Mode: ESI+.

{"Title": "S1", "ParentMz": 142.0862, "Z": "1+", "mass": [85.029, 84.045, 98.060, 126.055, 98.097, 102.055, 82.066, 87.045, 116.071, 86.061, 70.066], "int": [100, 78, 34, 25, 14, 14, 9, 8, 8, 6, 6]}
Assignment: Composition C7H12NO2+; not identified further. Eluted at 2.1 min.
Peaks: 126.055 C6H8NO2+ (CH4 lost) | 116.071 C5H10NO2+ (C2H2 lost) | 102.055 C4H8NO2+ (C3H4 lost) | 98.097 C6H12N+ (CO2 lost) | 98.060 C5H8NO+ (C2H4O lost) | 87.045 C4H7O2+ (C3H5N lost) | 86.061 C4H8NO+ (C3H4O lost) | 85.029 C4H5O2+ (C3H7N lost) | 84.045 C4H6NO+ (C3H6O lost) | 82.066 C5H8N+ (C2H4O2 lost) | 70.066 C4H8N+ (C3H4O2 lost)

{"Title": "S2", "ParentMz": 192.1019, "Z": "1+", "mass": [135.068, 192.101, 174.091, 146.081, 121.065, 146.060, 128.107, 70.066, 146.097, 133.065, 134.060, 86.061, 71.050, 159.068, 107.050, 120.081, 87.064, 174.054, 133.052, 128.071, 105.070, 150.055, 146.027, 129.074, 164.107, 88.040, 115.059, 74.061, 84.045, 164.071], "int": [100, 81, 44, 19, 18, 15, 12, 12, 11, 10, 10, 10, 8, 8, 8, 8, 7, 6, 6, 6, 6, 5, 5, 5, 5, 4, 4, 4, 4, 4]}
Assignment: Composition C11H14NO2+; not identified further. Eluted at 2.1 min.
Peaks: 192.101 C11H14NO2+ precursor | 174.091 C11H12NO+ (H2O lost) | 164.107 C10H14NO+ (CO lost) | 164.071 C9H10NO2+ (C2H4 lost) | 150.055 C8H8NO2+ (C3H6 lost) | 146.097 C10H12N+ (CH2O2 lost) | 146.060 C9H8NO+ (C2H6O lost) | 135.068 C8H9NO+• | 134.060 C8H8NO+ (C3H6O lost) | 133.065 C9H9O+ (C2H5NO lost) | 128.071 C6H10NO2+ (C5H4 lost) | 121.065 C8H9O+ (C3H5NO lost) | 120.081 C8H10N+ (C3H4O2 lost) | 107.050 C7H7O+ (C4H7NO lost) | 105.070 C8H9+ (C3H5NO2 lost) | 88.040 C3H6NO2+ | 86.061 C4H8NO+ | 84.045 C4H6NO+ | 74.061 C3H8NO+ | 71.050 C4H7O+ | 70.066 C4H8N+

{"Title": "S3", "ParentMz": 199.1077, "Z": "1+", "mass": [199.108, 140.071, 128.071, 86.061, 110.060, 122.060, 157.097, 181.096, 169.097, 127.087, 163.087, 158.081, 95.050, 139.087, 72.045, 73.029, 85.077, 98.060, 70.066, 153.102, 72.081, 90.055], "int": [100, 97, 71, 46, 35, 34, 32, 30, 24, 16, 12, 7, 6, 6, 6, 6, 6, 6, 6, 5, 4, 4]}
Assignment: Composition C9H15N2O3+; not identified further. May be an in-source fragment. Eluted at 2.2 min.
Peaks: 199.108 C9H15N2O3+ precursor | 169.097 C8H13N2O2+ (CH2O lost) | 163.087 C9H11N2O+ (2 H2O lost) | 158.081 C7H12NO3+ (C2H3N lost) | 157.097 C7H13N2O2+ (C2H2O lost) | 153.102 C8H13N2O+ (CH2O2 lost) | 140.071 C7H10NO2+ (C2H5NO lost) | 139.087 C7H11N2O+ (C2H4O2 lost) | 128.071 C6H10NO2+ (C3H5NO lost) | 127.087 C6H11N2O+ (C3H4O2 lost) | 122.060 C7H8NO+ (C2H7NO2 lost) | 110.060 C6H8NO+ (C3H7NO2 lost) | 98.060 C5H8NO+ | 95.050 C6H7O+ | 90.055 C3H8NO2+ | 86.061 C4H8NO+ | 85.077 C4H9N2+ | 73.029 C3H5O2+ | 72.081 C4H10N+ | 72.045 C3H6NO+ | 70.066 C4H8N+

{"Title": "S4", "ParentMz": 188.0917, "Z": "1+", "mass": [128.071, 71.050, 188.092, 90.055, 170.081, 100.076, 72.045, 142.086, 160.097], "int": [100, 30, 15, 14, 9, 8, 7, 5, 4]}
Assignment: Ion C8H14NO4+, likely [M+H]+ of C8H13NO4; structure open. Eluted at 2.2 min.
Peaks: 188.092 C8H14NO4+ precursor | 170.081 C8H12NO3+ (H2O lost) | 160.097 C7H14NO3+ (CO lost) | 142.086 C7H12NO2+ (CH2O2 lost) | 128.071 C6H10NO2+ (C2H4O2 lost) | 100.076 C5H10NO+ (C3H4O3 lost) | 90.055 C3H8NO2+ (C5H6O2 lost) | 72.045 C3H6NO+ | 71.050 C4H7O+

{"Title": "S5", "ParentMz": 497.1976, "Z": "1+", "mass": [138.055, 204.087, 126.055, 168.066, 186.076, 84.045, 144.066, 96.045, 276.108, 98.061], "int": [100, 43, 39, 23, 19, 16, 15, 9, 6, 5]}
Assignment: [M+H]+ of (NAG)(NAM)-None (C19H32N2O13); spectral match. CC(=O)NC1C(OC2C(CO)OC(O)C(NC(C)=O)C2OC(C)C(=O)O)OC(CO)C(O)C1O A positional isomer or stereoisomer could give the same spectrum. Belongs to Organic oxygen compounds > Organooxygen compounds. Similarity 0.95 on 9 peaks. Eluted at 2.2 min.
Peaks: 276.108 C11H18NO7+ (*C1C(CO)OC(O)C(NC(C)=O)C1OC(C)C(=O)O) | 204.087 C8H14NO5+ HexNAc oxonium | 186.076 C8H12NO4+ | 168.066 C8H10NO3+ | 144.066 C6H10NO3+ | 138.055 C7H8NO2+ | 126.055 C6H8NO2+ | 98.061 C5H8NO+ | 84.045 C4H6NO+

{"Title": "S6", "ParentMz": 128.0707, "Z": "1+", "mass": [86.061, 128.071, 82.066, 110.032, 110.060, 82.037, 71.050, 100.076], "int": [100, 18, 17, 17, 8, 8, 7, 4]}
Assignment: Composition C6H10NO2+; not identified further. Eluted at 2.3 min.
Peaks: 128.071 C6H10NO2+ precursor | 110.060 C6H8NO+ (H2O lost) | 100.076 C5H10NO+ (CO lost) | 86.061 C4H8NO+ (C2H2O lost) | 82.066 C5H8N+ (CH2O2 lost) | 71.050 C4H7O+ (C2H3NO lost)

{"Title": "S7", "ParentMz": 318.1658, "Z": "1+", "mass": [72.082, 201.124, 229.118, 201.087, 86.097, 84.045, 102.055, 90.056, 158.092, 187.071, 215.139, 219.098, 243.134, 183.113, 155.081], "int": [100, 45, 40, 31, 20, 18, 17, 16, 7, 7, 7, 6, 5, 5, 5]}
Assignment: Ion C13H24N3O6+, likely [M+H]+ of C13H23N3O6; structure open. Eluted at 2.3 min.
Peaks: 243.134 C11H19N2O4+ (C2H5NO2 lost) | 229.118 C10H17N2O4+ (C3H7NO2 lost) | 219.098 C8H15N2O5+ (C5H9NO lost) | 215.139 C10H19N2O3+ | 201.124 C9H17N2O3+ | 201.087 C8H13N2O4+ | 187.071 C7H11N2O4+ | 183.113 C9H15N2O2+ | 158.092 C6H12N3O2+ | 155.081 C7H11N2O2+ | 102.055 C4H8NO2+ | 90.056 C3H8NO2+ | 86.097 C5H12N+ | 84.045 C4H6NO+ | 72.082 C4H10N+
Structure candidates for C13H23N3O6 [M+H]+, most likely first: 0.45 Val-Glu-Ala, CC(NC(=O)C(CCC(=O)O)NC(=O)C(N)C(C)C)C(=O)O | 0.07 Val-Ala-Glu, CC(NC(=O)C(N)C(C)C)C(=O)NC(CCC(=O)O)C(=O)O | 0.48 not listed

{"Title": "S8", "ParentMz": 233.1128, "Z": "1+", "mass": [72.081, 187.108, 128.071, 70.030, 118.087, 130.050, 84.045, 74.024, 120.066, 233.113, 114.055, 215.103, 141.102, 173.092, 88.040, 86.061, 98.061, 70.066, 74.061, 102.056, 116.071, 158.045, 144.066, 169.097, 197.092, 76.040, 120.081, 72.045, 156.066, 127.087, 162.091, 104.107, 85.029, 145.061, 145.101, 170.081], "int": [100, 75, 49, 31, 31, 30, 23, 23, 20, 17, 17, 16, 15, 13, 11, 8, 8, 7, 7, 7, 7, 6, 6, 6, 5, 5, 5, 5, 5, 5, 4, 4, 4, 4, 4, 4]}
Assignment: Ion C9H17N2O5+, likely [M+H]+ of C9H16N2O5; structure open. Eluted at 2.3 min.
Peaks: 233.113 C9H17N2O5+ precursor | 215.103 C9H15N2O4+ (H2O lost) | 197.092 C9H13N2O3+ (2 H2O lost) | 187.108 C8H15N2O3+ (CH2O2 lost) | 173.092 C7H13N2O3+ (C2H4O2 lost) | 170.081 C8H12NO3+ (CH5NO2 lost) | 169.097 C8H13N2O2+ (CH2O2 + H2O lost) | 158.045 C6H8NO4+ (C3H9NO lost) | 156.066 C7H10NO3+ (C2H7NO2 lost) | 145.061 C5H9N2O3+ (C4H8O2 lost) | 144.066 C6H10NO3+ (C3H7NO2 lost) | 141.102 C7H13N2O+ (C2H4O4 lost) | 130.050 C5H8NO3+ | 128.071 C6H10NO2+ | 127.087 C6H11N2O+ | 120.081 C8H10N+ | 120.066 C4H10NO3+ | 118.087 C5H12NO2+ | 116.071 C5H10NO2+ | 114.055 C5H8NO2+ | 104.107 C5H14NO+ | 102.056 C4H8NO2+ | 98.061 C5H8NO+ | 88.040 C3H6NO2+ | 86.061 C4H8NO+ | 85.029 C4H5O2+ | 84.045 C4H6NO+ | 76.040 C2H6NO2+ | 74.061 C3H8NO+ | 74.024 C2H4NO2+ | 72.081 C4H10N+ | 72.045 C3H6NO+ | 70.066 C4H8N+ | 70.030 C3H4NO+

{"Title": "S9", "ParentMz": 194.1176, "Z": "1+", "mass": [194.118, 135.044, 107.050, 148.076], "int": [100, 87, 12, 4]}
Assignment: Composition C11H16NO2+; not identified further. Eluted at 2.4 min.
Peaks: 194.118 C11H16NO2+ precursor | 148.076 C9H10NO+ (C2H6O lost) | 135.044 C8H7O2+ (C3H9N lost) | 107.050 C7H7O+ (C4H9NO lost)

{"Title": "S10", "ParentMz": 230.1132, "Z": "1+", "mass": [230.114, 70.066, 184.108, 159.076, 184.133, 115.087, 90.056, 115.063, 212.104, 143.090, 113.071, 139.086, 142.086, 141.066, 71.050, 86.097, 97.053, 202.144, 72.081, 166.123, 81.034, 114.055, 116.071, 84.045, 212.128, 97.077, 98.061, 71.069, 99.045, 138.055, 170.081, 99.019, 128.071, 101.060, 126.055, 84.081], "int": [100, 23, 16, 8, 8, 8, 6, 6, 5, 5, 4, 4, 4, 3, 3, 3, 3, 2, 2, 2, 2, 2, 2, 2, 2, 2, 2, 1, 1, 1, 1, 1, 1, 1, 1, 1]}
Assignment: Composition C9H16N3O4+; not identified further. Likely class: Carboxylic acids and derivatives. Eluted at 2.4 min.
Peaks: 230.114 C9H16N3O4+ precursor | 212.104 C9H14N3O3+ (H2O lost) | 184.108 C8H14N3O2+ (CH2O2 lost) | 170.081 C8H12NO3+ (CH4N2O lost) | 159.076 C6H11N2O3+ (C3H5NO lost) | 142.086 C7H12NO2+ (C2H4N2O2 lost) | 141.066 C6H9N2O2+ (C3H7NO2 lost) | 139.086 C7H11N2O+ (C2H5NO3 lost) | 138.055 C7H8NO2+ (C2H8N2O2 lost) | 128.071 C6H10NO2+ | 126.055 C6H8NO2+ | 116.071 C5H10NO2+ | 115.087 C5H11N2O+ | 114.055 C5H8NO2+ | 113.071 C5H9N2O+ | 101.060 C5H9O2+ | 99.045 C5H7O2+ | 99.019 C3H3N2O2+ | 98.061 C5H8NO+ | 97.077 C5H9N2+ | 90.056 C3H8NO2+ | 86.097 C5H12N+ | 84.081 C5H10N+ | 84.045 C4H6NO+ | 81.034 C5H5O+ | 72.081 C4H10N+ | 71.050 C4H7O+ | 70.066 C4H8N+

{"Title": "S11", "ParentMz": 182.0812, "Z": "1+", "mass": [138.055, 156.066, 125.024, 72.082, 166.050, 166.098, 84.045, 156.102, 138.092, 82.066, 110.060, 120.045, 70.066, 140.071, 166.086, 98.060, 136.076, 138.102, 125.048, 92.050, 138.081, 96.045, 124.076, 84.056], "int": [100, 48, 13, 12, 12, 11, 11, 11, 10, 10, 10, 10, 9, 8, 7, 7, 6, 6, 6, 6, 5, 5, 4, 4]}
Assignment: Composition C9H12NO3+; not identified further. Eluted at 2.4 min.
Peaks: 166.050 C8H8NO3+ (CH4 lost) | 156.066 C7H10NO3+ (C2H2 lost) | 140.071 C7H10NO2+ (C2H2O lost) | 138.092 C8H12NO+ (CO2 lost) | 138.055 C7H8NO2+ (C2H4O lost) | 136.076 C8H10NO+ (CH2O2 lost) | 125.024 C6H5O3+ (C3H7N lost) | 124.076 C7H10NO+ (C2H2O2 lost) | 120.045 C7H6NO+ (C2H6O2 lost) | 110.060 C6H8NO+ (C3H4O2 lost) | 98.060 C5H8NO+ (C4H4O2 lost) | 96.045 C5H6NO+ (C4H6O2 lost) | 92.050 C6H6N+ (C3H6O3 lost) | 84.045 C4H6NO+ (C5H6O2 lost) | 82.066 C5H8N+ | 70.066 C4H8N+

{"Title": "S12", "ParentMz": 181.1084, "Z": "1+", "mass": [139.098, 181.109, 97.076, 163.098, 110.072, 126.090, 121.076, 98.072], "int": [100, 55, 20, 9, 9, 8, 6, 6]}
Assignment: Ion C8H13N4O+, likely [M+H]+ of C8H12N4O; structure open. Eluted at 2.4 min.
Peaks: 181.109 C8H13N4O+ precursor | 163.098 C8H11N4+ (H2O lost) | 139.098 C6H11N4+ (C2H2O lost) | 121.076 C7H9N2+ (CH4N2O lost) | 110.072 C5H8N3+ (C3H5NO lost) | 98.072 C4H8N3+ (C4H5NO lost) | 97.076 C5H9N2+ (C3H4N2O lost)

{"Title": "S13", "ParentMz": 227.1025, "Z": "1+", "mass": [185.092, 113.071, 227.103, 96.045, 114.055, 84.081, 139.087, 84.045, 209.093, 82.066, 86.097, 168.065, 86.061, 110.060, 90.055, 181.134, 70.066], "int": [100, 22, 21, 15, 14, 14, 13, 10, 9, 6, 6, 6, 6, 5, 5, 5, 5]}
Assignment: Ion C10H15N2O4+, likely [M+H]+ of C10H14N2O4; structure open. Eluted at 2.4 min.
Peaks: 227.103 C10H15N2O4+ precursor | 209.093 C10H13N2O3+ (H2O lost) | 185.092 C8H13N2O3+ (C2H2O lost) | 168.065 C8H10NO3+ (C2H5NO lost) | 139.087 C7H11N2O+ (C3H4O3 lost) | 114.055 C5H8NO2+ | 113.071 C5H9N2O+ | 110.060 C6H8NO+ | 96.045 C5H6NO+ | 90.055 C3H8NO2+ | 86.097 C5H12N+ | 86.061 C4H8NO+ | 84.081 C5H10N+ | 84.045 C4H6NO+ | 82.066 C5H8N+ | 70.066 C4H8N+

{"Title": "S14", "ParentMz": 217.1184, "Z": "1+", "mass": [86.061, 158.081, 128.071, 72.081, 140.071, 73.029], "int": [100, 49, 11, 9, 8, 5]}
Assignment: Ion C9H17N2O4+, likely [M+H]+ of C9H16N2O4; structure open. Likely class: Carboxylic acids and derivatives. Eluted at 2.5 min.
Peaks: 158.081 C7H12NO3+ (C2H5NO lost) | 140.071 C7H10NO2+ (C2H7NO2 lost) | 128.071 C6H10NO2+ (C3H7NO2 lost) | 86.061 C4H8NO+ | 73.029 C3H5O2+ | 72.081 C4H10N+

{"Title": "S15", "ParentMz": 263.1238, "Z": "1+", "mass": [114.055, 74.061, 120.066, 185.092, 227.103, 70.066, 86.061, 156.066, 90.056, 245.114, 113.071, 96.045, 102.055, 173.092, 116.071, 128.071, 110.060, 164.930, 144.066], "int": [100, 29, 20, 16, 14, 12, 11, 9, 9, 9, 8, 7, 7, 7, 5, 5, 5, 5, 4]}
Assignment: Composition C10H19N2O6+; not identified further. Likely class: Carboxylic acids and derivatives. Eluted at 2.5 min.
Peaks: 245.114 C10H17N2O5+ (H2O lost) | 227.103 C10H15N2O4+ (2 H2O lost) | 185.092 C8H13N2O3+ (C2H6O3 lost) | 173.092 C7H13N2O3+ (C3H6O3 lost) | 156.066 C7H10NO3+ | 144.066 C6H10NO3+ | 128.071 C6H10NO2+ | 120.066 C4H10NO3+ | 116.071 C5H10NO2+ | 114.055 C5H8NO2+ | 113.071 C5H9N2O+ | 110.060 C6H8NO+ | 102.055 C4H8NO2+ | 96.045 C5H6NO+ | 90.056 C3H8NO2+ | 86.061 C4H8NO+ | 74.061 C3H8NO+ | 70.066 C4H8N+

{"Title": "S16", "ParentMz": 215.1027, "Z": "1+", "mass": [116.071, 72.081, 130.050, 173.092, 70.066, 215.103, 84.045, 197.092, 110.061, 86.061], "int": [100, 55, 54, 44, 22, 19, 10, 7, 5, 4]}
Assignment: Composition C9H15N2O4+; not identified further. Likely class: Carboxylic acids and derivatives. Eluted at 2.5 min.
Peaks: 215.103 C9H15N2O4+ precursor | 197.092 C9H13N2O3+ (H2O lost) | 173.092 C7H13N2O3+ (C2H2O lost) | 130.050 C5H8NO3+ (C4H7NO lost) | 116.071 C5H10NO2+ (C4H5NO2 lost) | 110.061 C6H8NO+ | 86.061 C4H8NO+ | 84.045 C4H6NO+ | 72.081 C4H10N+ | 70.066 C4H8N+

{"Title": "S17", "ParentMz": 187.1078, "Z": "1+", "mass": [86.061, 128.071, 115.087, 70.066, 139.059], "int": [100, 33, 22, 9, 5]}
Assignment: Composition C8H15N2O3+; not identified further. Eluted at 2.5 min.
Peaks: 128.071 C6H10NO2+ (C2H5NO lost) | 115.087 C5H11N2O+ (C3H4O2 lost) | 86.061 C4H8NO+ | 70.066 C4H8N+

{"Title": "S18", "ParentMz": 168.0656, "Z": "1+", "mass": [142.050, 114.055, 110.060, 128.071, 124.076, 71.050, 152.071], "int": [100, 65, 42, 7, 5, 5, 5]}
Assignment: Composition C8H10NO3+; not identified further. Eluted at 2.5 min.
Peaks: 142.050 C6H8NO3+ (C2H2 lost) | 124.076 C7H10NO+ (CO2 lost) | 114.055 C5H8NO2+ (C3H2O lost) | 110.060 C6H8NO+ (C2H2O2 lost) | 71.050 C4H7O+ (C4H3NO2 lost)

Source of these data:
Organism or sample type: Streptomyces clavuligerus
Instrument: Q Exactive
Study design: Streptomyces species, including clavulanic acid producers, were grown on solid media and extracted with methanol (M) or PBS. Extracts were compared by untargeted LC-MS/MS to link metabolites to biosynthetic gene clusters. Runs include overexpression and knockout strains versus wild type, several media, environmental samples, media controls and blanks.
Medium: SY
Extract: PBS
Genotype: wild type
Title: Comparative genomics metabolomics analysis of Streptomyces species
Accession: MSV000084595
